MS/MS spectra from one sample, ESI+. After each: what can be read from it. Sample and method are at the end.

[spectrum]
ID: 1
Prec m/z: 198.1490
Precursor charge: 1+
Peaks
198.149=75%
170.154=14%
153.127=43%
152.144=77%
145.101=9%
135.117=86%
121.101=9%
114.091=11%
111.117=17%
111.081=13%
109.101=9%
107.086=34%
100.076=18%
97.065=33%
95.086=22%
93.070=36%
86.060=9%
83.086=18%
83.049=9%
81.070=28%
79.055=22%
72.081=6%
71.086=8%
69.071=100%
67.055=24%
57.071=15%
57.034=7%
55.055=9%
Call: Ion formula C11H20NO2+; adduct and structure open. Estimated probability 1.00. RT 5.5 min.
Peak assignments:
m/z 55.055 C4H7+
m/z 57.034 C3H5O+
m/z 57.071 C4H9+
m/z 67.055 C5H7+
m/z 69.071 C5H9+
m/z 71.086 C5H11+
m/z 72.081 C4H10N+
m/z 79.055 C6H7+
m/z 81.070 C6H9+
m/z 83.049 C5H7O+
m/z 83.086 C6H11+
m/z 86.060 C4H8NO+
m/z 93.070 C7H9+
m/z 95.086 C7H11+
m/z 97.065 C6H9O+
m/z 100.076 C5H10NO+
m/z 107.086 C8H11+
m/z 109.101 C8H13+
m/z 111.081 C7H11O+
m/z 111.117 C8H15+
m/z 114.091 C6H12NO+
m/z 121.101 C9H13+
m/z 135.117 C10H15+
m/z 145.101 C11H13+
m/z 152.144 C10H18N+
m/z 153.127 C10H17O+
m/z 170.154 C10H20NO+
m/z 198.149 precursor
Candidates, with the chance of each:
azacyclododecane-2,12-dione, O=C1CCCCCCCCCC(=O)N1 as [M+H]+ 0.08
11-amino-11-oxoundecanoic acid, NC(=O)CCCCCCCCCC(=O)O as [M+H-H2O]+ (in silico) 0.03
not listed 0.89

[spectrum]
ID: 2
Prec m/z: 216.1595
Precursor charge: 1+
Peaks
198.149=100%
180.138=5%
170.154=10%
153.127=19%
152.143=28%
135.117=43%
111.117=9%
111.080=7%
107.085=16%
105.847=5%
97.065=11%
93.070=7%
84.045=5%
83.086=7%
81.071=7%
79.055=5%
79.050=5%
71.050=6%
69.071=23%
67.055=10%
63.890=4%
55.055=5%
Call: C11H22NO3+; most likely C11H21NO3 as [M+H]+. No structure assigned. Estimated probability 0.96. RT 5.5 min.
Peak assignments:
m/z 55.055 C4H7+
m/z 67.055 C5H7+
m/z 69.071 C5H9+
m/z 71.050 C4H7O+
m/z 79.055 C6H7+
m/z 81.071 C6H9+
m/z 83.086 C6H11+
m/z 84.045 C4H6NO+
m/z 93.070 C7H9+
m/z 97.065 C6H9O+
m/z 107.085 C8H11+
m/z 111.080 C7H11O+
m/z 111.117 C8H15+
m/z 135.117 C10H15+
m/z 152.143 C10H18N+
m/z 153.127 C10H17O+
m/z 170.154 C10H20NO+
m/z 180.138 C11H18NO+
m/z 198.149 C11H20NO2+
Candidates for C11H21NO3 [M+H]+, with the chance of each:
11-amino-11-oxoundecanoic acid, NC(=O)CCCCCCCCCC(=O)O (in silico) 0.19
11-amino-2-oxoundecanoic acid, NCCCCCCCCCC(=O)C(=O)O 0.03
not listed 0.78

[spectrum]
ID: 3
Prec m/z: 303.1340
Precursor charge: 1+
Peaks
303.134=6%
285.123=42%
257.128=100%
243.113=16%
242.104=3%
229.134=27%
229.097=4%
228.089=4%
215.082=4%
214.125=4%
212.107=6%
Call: Ion formula C16H19N2O4+; adduct and structure open. Estimated probability 1.00. RT 5.6 min.
Peak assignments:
m/z 212.107 C14H14NO+
m/z 215.082 C12H11N2O2+
m/z 229.097 C13H13N2O2+
m/z 229.134 C14H17N2O+
m/z 243.113 C14H15N2O2+
m/z 257.128 C15H17N2O2+
m/z 285.123 C16H17N2O3+
m/z 303.134 precursor

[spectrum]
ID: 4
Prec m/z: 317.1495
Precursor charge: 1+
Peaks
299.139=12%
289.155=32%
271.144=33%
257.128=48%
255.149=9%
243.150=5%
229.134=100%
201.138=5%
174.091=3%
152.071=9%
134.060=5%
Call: C17H21N2O4+; most likely C17H20N2O4 as [M+H]+. No structure assigned. Class: Tetrapyrroles and derivatives. Estimated probability 0.86. RT 6.0 min.
Peak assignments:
m/z 134.060 C8H8NO+
m/z 152.071 C8H10NO2+
m/z 229.134 C14H17N2O+
m/z 243.150 C15H19N2O+
m/z 255.149 C16H19N2O+
m/z 257.128 C15H17N2O2+
m/z 271.144 C16H19N2O2+
m/z 289.155 C16H21N2O3+
m/z 299.139 C17H19N2O3+
Candidates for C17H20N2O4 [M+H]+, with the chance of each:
CCC1=C(C)C(=O)NC1=Cc1[nH]c(C=O)c(CCC(=O)O)c1C (in silico) 0.11
CCC1=C(C)C(=Cc2[nH]c(C=O)c(CCC(=O)O)c2C)NC1=O (in silico) 0.05
not listed 0.84

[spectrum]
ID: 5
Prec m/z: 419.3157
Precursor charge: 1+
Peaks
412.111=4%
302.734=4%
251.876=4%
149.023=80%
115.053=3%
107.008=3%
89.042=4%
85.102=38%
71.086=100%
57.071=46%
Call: No annotation. RT 6.1 min.

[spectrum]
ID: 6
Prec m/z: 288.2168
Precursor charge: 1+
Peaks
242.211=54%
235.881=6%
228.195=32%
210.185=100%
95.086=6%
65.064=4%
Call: Ion formula C15H30NO4+; adduct and structure open. Estimated probability 0.99. RT 6.3 min.
Peak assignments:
m/z 95.086 C7H11+
m/z 210.185 C13H24NO+
m/z 228.195 C13H26NO2+
m/z 242.211 C14H28NO2+

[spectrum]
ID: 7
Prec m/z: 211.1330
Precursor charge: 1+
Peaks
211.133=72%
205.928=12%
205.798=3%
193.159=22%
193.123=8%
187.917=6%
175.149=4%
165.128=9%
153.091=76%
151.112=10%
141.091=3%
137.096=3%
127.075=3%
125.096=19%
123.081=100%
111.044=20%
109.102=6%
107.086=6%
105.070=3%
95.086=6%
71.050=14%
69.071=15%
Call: Ion formula C12H19O3+; adduct and structure open. Estimated probability 1.00. RT 6.3 min.
Peak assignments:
m/z 69.071 C5H9+
m/z 71.050 C4H7O+
m/z 95.086 C7H11+
m/z 107.086 C8H11+
m/z 109.102 C8H13+
m/z 111.044 C6H7O2+
m/z 123.081 C8H11O+
m/z 125.096 C8H13O+
m/z 151.112 C10H15O+
m/z 153.091 C9H13O2+
m/z 165.128 C11H17O+
m/z 193.123 C12H17O2+
m/z 211.133 precursor

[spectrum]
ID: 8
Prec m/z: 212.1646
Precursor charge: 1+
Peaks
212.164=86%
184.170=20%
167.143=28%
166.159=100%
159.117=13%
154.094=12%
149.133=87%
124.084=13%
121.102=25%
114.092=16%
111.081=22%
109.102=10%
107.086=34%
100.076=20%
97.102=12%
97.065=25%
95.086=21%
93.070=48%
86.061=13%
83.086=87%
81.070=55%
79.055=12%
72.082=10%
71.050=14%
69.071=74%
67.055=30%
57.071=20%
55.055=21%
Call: Level 3: related to the [M+H-H2O]+ ion of Dodecanedioic acid, O=C(O)CCCCCCCCCCC(=O)O, with +HN -O (-0.9840 Da). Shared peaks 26, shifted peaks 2. That gives C12H22NO2+. The scaffold is a hypothesis. RT 6.4 min.
Peak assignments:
m/z 55.055 C4H7+
m/z 57.071 C4H9+
m/z 67.055 C5H7+
m/z 69.071 C5H9+
m/z 71.050 C4H7O+
m/z 79.055 C6H7+
m/z 81.070 C6H9+
m/z 83.086 C6H11+
m/z 93.070 C7H9+
m/z 95.086 C7H11+
m/z 97.065 C6H9O+
m/z 97.102 C7H13+
m/z 107.086 C8H11+
m/z 109.102 C8H13+
m/z 111.081 C7H11O+
m/z 114.092 C6H12NO+
m/z 121.102 C9H13+
m/z 149.133 C11H17+
m/z 159.117 C12H15+
m/z 166.159 C11H20N+
m/z 167.143 C11H19O+
m/z 212.164 precursor

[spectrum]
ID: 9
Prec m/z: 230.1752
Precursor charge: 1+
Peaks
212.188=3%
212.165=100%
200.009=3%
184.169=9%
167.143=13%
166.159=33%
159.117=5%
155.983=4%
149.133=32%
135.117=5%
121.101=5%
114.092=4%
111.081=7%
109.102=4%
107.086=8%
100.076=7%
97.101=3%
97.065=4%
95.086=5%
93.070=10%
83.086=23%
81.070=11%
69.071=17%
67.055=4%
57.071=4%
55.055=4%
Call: C12H24NO3+; most likely C12H23NO3 as [M+H]+. No structure assigned. Class: Fatty Acyls. Estimated probability 0.96. RT 6.4 min.
Peak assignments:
m/z 67.055 C5H7+
m/z 69.071 C5H9+
m/z 81.070 C6H9+
m/z 83.086 C6H11+
m/z 93.070 C7H9+
m/z 95.086 C7H11+
m/z 97.065 C6H9O+
m/z 100.076 C5H10NO+
m/z 107.086 C8H11+
m/z 111.081 C7H11O+
m/z 121.101 C9H13+
m/z 135.117 C10H15+
m/z 149.133 C11H17+
m/z 159.117 C12H15+
m/z 166.159 C11H20N+
m/z 167.143 C11H19O+
m/z 184.169 C11H22NO+
m/z 212.165 C12H22NO2+
Candidates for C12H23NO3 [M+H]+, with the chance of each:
12-amino-12-oxododecanoic acid, NC(=O)CCCCCCCCCCC(=O)O (in silico) 0.21
not listed 0.79

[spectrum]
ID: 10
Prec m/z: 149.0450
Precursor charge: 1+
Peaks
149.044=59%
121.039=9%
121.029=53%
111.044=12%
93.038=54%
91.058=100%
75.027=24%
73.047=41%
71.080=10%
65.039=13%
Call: No confident match or formula. RT 6.7 min.

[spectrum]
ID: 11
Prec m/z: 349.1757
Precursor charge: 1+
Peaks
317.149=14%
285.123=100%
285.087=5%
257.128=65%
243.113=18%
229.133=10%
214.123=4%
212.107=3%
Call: C18H25N2O5+; most likely C18H24N2O5 as [M+H]+. No structure assigned. Estimated probability 0.92. RT 6.8 min.
Peak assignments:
m/z 229.133 C14H17N2O+
m/z 243.113 C14H15N2O2+
m/z 257.128 C15H17N2O2+
m/z 285.123 C16H17N2O3+

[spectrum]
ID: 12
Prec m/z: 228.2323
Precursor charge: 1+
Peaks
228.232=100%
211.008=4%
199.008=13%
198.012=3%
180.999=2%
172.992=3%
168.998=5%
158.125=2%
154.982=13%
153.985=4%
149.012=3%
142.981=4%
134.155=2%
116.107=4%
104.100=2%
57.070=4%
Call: Unassigned. RT 6.8 min.

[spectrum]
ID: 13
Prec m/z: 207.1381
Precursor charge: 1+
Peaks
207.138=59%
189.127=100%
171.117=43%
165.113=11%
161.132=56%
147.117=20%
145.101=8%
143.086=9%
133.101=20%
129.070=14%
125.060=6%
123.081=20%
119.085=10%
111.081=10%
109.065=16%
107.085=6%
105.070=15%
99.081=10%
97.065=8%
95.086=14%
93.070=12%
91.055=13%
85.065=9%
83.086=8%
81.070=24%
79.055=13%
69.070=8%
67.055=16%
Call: Ion formula C13H19O2+; adduct and structure open. Estimated probability 1.00. RT 6.8 min.
Peak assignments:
m/z 67.055 C5H7+
m/z 69.070 C5H9+
m/z 79.055 C6H7+
m/z 81.070 C6H9+
m/z 83.086 C6H11+
m/z 85.065 C5H9O+
m/z 91.055 C7H7+
m/z 93.070 C7H9+
m/z 95.086 C7H11+
m/z 97.065 C6H9O+
m/z 99.081 C6H11O+
m/z 105.070 C8H9+
m/z 107.085 C8H11+
m/z 109.065 C7H9O+
m/z 111.081 C7H11O+
m/z 119.085 C9H11+
m/z 123.081 C8H11O+
m/z 125.060 C7H9O2+
m/z 129.070 C10H9+
m/z 133.101 C10H13+
m/z 143.086 C11H11+
m/z 145.101 C11H13+
m/z 147.117 C11H15+
m/z 161.132 C12H17+
m/z 171.117 C13H15+
m/z 189.127 C13H17O+
m/z 207.138 precursor

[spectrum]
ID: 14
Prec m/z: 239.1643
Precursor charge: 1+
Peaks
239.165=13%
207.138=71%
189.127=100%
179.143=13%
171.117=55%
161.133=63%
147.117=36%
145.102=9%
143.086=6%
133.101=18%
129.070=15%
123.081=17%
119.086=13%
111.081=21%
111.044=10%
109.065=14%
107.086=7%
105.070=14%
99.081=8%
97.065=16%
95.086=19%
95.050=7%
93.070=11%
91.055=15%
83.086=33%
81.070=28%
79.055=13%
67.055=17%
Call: Ion formula C14H23O3+; adduct and structure open. Estimated probability 1.00. RT 6.9 min.
Peak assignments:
m/z 67.055 C5H7+
m/z 79.055 C6H7+
m/z 81.070 C6H9+
m/z 83.086 C6H11+
m/z 91.055 C7H7+
m/z 93.070 C7H9+
m/z 95.050 C6H7O+
m/z 95.086 C7H11+
m/z 97.065 C6H9O+
m/z 99.081 C6H11O+
m/z 105.070 C8H9+
m/z 107.086 C8H11+
m/z 109.065 C7H9O+
m/z 111.044 C6H7O2+
m/z 111.081 C7H11O+
m/z 119.086 C9H11+
m/z 123.081 C8H11O+
m/z 129.070 C10H9+
m/z 133.101 C10H13+
m/z 143.086 C11H11+
m/z 145.102 C11H13+
m/z 147.117 C11H15+
m/z 161.133 C12H17+
m/z 171.117 C13H15+
m/z 179.143 C12H19O+
m/z 189.127 C13H17O+
m/z 207.138 C13H19O2+
m/z 239.165 precursor

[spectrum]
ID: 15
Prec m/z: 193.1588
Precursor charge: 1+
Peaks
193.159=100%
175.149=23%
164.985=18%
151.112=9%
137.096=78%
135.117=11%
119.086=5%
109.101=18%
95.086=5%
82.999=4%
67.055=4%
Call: C13H21O+; most likely C13H20O as [M+H]+. No structure assigned. Estimated probability 0.85. RT 6.9 min.
Peak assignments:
m/z 67.055 C5H7+
m/z 95.086 C7H11+
m/z 109.101 C8H13+
m/z 119.086 C9H11+
m/z 135.117 C10H15+
m/z 137.096 C9H13O+
m/z 151.112 C10H15O+
m/z 175.149 C13H19+
m/z 193.159 precursor
Candidates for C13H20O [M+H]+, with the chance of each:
beta-ionone, CC(=O)C=CC1=C(C)CCCC1(C)C 0.29
3,5,5-trimethyl-6-(2-methylprop-1-enyl)cyclohex-3-en-1-one, CC(C)=CC1C(=O)CC(C)=CC1(C)C 0.04
not listed 0.67

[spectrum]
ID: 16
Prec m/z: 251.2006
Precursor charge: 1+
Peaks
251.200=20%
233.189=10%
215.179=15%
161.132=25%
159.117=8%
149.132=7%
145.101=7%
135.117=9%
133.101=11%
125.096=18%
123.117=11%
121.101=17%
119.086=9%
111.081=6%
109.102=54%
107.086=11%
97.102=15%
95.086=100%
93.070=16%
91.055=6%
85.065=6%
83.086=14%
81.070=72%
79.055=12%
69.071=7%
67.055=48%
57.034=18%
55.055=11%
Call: Ion formula C16H27O2+; adduct and structure open. Class: Fatty Acyls. Estimated probability 1.00. RT 7.0 min.
Peak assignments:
m/z 55.055 C4H7+
m/z 57.034 C3H5O+
m/z 67.055 C5H7+
m/z 69.071 C5H9+
m/z 79.055 C6H7+
m/z 81.070 C6H9+
m/z 83.086 C6H11+
m/z 85.065 C5H9O+
m/z 91.055 C7H7+
m/z 93.070 C7H9+
m/z 95.086 C7H11+
m/z 97.102 C7H13+
m/z 107.086 C8H11+
m/z 109.102 C8H13+
m/z 111.081 C7H11O+
m/z 119.086 C9H11+
m/z 121.101 C9H13+
m/z 123.117 C9H15+
m/z 125.096 C8H13O+
m/z 133.101 C10H13+
m/z 135.117 C10H15+
m/z 149.132 C11H17+
m/z 161.132 C12H17+
m/z 215.179 C16H23+
m/z 251.200 precursor

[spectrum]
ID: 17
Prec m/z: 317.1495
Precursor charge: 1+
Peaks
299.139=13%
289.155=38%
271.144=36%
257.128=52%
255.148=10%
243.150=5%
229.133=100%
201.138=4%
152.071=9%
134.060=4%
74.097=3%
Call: C17H21N2O4+; most likely C17H20N2O4 as [M+H]+. No structure assigned. Class: Tetrapyrroles and derivatives. Estimated probability 0.86. RT 7.2 min.
Peak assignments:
m/z 134.060 C8H8NO+
m/z 152.071 C8H10NO2+
m/z 229.133 C14H17N2O+
m/z 243.150 C15H19N2O+
m/z 257.128 C15H17N2O2+
m/z 271.144 C16H19N2O2+
m/z 289.155 C16H21N2O3+
m/z 299.139 C17H19N2O3+
Candidates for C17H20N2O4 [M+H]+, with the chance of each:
CCC1=C(C)C(=O)NC1=Cc1[nH]c(C=O)c(CCC(=O)O)c1C (in silico) 0.11
CCC1=C(C)C(=Cc2[nH]c(C=O)c(CCC(=O)O)c2C)NC1=O (in silico) 0.05
not listed 0.84

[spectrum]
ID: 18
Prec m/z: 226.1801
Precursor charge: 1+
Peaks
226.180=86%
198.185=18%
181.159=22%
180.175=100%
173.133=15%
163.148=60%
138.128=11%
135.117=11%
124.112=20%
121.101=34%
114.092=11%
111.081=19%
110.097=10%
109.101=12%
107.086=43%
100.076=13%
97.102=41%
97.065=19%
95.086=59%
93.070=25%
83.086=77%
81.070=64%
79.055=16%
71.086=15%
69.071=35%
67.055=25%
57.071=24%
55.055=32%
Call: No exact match. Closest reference: FA 13:1;O2 ([M+H-H2O]+ 227.1642), shifted by -0.9840 (+HN -O). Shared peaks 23, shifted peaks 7. Ion formula C13H24NO2+. Most simply O replaced by NH (such as acid to amide), position undetermined. The link is tentative. RT 7.2 min.
Peak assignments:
m/z 55.055 C4H7+
m/z 57.071 C4H9+
m/z 67.055 C5H7+
m/z 69.071 C5H9+
m/z 71.086 C5H11+
m/z 79.055 C6H7+
m/z 81.070 C6H9+
m/z 83.086 C6H11+
m/z 93.070 C7H9+
m/z 95.086 C7H11+
m/z 97.065 C6H9O+
m/z 97.102 C7H13+
m/z 100.076 C5H10NO+
m/z 107.086 C8H11+
m/z 109.101 C8H13+
m/z 110.097 C7H12N+
m/z 111.081 C7H11O+
m/z 114.092 C6H12NO+
m/z 121.101 C9H13+
m/z 124.112 C8H14N+
m/z 135.117 C10H15+
m/z 138.128 C9H16N+
m/z 163.148 C12H19+
m/z 180.175 C12H22N+
m/z 181.159 C12H21O+
m/z 226.180 precursor

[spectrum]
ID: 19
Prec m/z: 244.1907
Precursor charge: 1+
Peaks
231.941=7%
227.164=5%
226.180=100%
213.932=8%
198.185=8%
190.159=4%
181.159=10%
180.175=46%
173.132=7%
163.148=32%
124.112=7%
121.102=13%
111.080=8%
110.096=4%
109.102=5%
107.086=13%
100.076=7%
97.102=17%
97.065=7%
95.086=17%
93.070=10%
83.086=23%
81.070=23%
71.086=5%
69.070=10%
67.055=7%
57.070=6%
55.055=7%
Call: C13H26NO3+; most likely C13H25NO3 as [M+H]+. No structure assigned. Class: Fatty Acyls. Estimated probability 0.97. RT 7.3 min.
Peak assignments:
m/z 55.055 C4H7+
m/z 57.070 C4H9+
m/z 67.055 C5H7+
m/z 69.070 C5H9+
m/z 71.086 C5H11+
m/z 81.070 C6H9+
m/z 83.086 C6H11+
m/z 93.070 C7H9+
m/z 95.086 C7H11+
m/z 97.065 C6H9O+
m/z 97.102 C7H13+
m/z 100.076 C5H10NO+
m/z 107.086 C8H11+
m/z 109.102 C8H13+
m/z 110.096 C7H12N+
m/z 111.080 C7H11O+
m/z 121.102 C9H13+
m/z 124.112 C8H14N+
m/z 163.148 C12H19+
m/z 173.132 C13H17+
m/z 180.175 C12H22N+
m/z 181.159 C12H21O+
m/z 190.159 C13H20N+
m/z 198.185 C12H24NO+
m/z 226.180 C13H24NO2+
m/z 227.164 C13H23O3+
Candidates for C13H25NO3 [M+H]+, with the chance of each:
13-amino-13-oxotridecanoic acid, NC(=O)CCCCCCCCCCCC(=O)O (in silico) 0.21
not listed 0.79

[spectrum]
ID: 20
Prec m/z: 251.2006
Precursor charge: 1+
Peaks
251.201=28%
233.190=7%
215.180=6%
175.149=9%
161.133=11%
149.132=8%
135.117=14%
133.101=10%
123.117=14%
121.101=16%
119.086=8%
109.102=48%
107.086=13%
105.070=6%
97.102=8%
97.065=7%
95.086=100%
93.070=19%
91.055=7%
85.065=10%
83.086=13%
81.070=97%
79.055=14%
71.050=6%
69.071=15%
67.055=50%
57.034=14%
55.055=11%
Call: Ion formula C16H27O2+; adduct and structure open. Class: Fatty Acyls. Estimated probability 1.00. RT 7.4 min.
Peak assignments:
m/z 55.055 C4H7+
m/z 57.034 C3H5O+
m/z 67.055 C5H7+
m/z 69.071 C5H9+
m/z 71.050 C4H7O+
m/z 79.055 C6H7+
m/z 81.070 C6H9+
m/z 83.086 C6H11+
m/z 85.065 C5H9O+
m/z 91.055 C7H7+
m/z 93.070 C7H9+
m/z 95.086 C7H11+
m/z 97.065 C6H9O+
m/z 97.102 C7H13+
m/z 105.070 C8H9+
m/z 107.086 C8H11+
m/z 109.102 C8H13+
m/z 119.086 C9H11+
m/z 121.101 C9H13+
m/z 123.117 C9H15+
m/z 133.101 C10H13+
m/z 135.117 C10H15+
m/z 149.132 C11H17+
m/z 161.133 C12H17+
m/z 175.149 C13H19+
m/z 215.180 C16H23+
m/z 233.190 C16H25O+
m/z 251.201 precursor

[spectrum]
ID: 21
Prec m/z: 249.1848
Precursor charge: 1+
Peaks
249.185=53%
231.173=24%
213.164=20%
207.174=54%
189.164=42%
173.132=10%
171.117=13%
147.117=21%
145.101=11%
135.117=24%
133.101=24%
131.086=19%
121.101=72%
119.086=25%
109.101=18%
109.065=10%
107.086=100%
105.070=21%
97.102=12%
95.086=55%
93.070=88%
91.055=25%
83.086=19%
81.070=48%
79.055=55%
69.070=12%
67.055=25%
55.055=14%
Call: Ion formula C16H25O2+; adduct and structure open. Estimated probability 1.00. RT 7.4 min.
Peak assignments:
m/z 55.055 C4H7+
m/z 67.055 C5H7+
m/z 69.070 C5H9+
m/z 79.055 C6H7+
m/z 81.070 C6H9+
m/z 83.086 C6H11+
m/z 91.055 C7H7+
m/z 93.070 C7H9+
m/z 95.086 C7H11+
m/z 97.102 C7H13+
m/z 105.070 C8H9+
m/z 107.086 C8H11+
m/z 109.065 C7H9O+
m/z 109.101 C8H13+
m/z 119.086 C9H11+
m/z 121.101 C9H13+
m/z 131.086 C10H11+
m/z 133.101 C10H13+
m/z 135.117 C10H15+
m/z 145.101 C11H13+
m/z 147.117 C11H15+
m/z 171.117 C13H15+
m/z 173.132 C13H17+
m/z 189.164 C14H21+
m/z 207.174 C14H23O+
m/z 213.164 C16H21+
m/z 249.185 precursor

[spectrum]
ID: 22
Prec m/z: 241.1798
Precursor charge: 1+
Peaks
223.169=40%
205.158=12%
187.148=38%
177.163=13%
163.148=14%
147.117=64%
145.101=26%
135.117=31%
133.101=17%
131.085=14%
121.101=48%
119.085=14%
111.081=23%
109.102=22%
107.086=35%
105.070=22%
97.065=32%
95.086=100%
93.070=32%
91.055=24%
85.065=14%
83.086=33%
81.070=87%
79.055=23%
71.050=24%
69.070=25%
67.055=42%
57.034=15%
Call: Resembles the [M+H]+ spectrum of FA 18:2;O (m/z 297.2424); the precursor differs by -C4H8. (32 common, 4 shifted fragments) Likely C14H24O3, observed as [M+H]+. Probably C4H8 fewer (shorter chain); the site is not known. The formula is firmer than the structure. RT 8.0 min.
Peak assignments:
m/z 67.055 C5H7+
m/z 69.070 C5H9+
m/z 71.050 C4H7O+
m/z 79.055 C6H7+
m/z 81.070 C6H9+
m/z 83.086 C6H11+
m/z 85.065 C5H9O+
m/z 91.055 C7H7+
m/z 93.070 C7H9+
m/z 95.086 C7H11+
m/z 97.065 C6H9O+
m/z 105.070 C8H9+
m/z 107.086 C8H11+
m/z 109.102 C8H13+
m/z 111.081 C7H11O+
m/z 119.085 C9H11+
m/z 121.101 C9H13+
m/z 131.085 C10H11+
m/z 135.117 C10H15+
m/z 145.101 C11H13+
m/z 147.117 C11H15+
m/z 163.148 C12H19+
m/z 187.148 C14H19+
m/z 205.158 C14H21O+
m/z 223.169 C14H23O2+

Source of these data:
Species: Synechococcus elongatus
MS platform: Q Exactive HF
Study design: Native and non-targeted metabolomics of cell extracts from Synechococcus elongatus PCC 7942 and Escherichia coli, wild type versus a deletion of the cutA gene, extracted with 20% or 80% methanol. Media (BG11, LB) are included as controls.
Preparation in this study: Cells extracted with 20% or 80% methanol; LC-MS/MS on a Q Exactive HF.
Strain: PCC 7942
Genotype: cutA deletion
Extract: 20% methanol
Title: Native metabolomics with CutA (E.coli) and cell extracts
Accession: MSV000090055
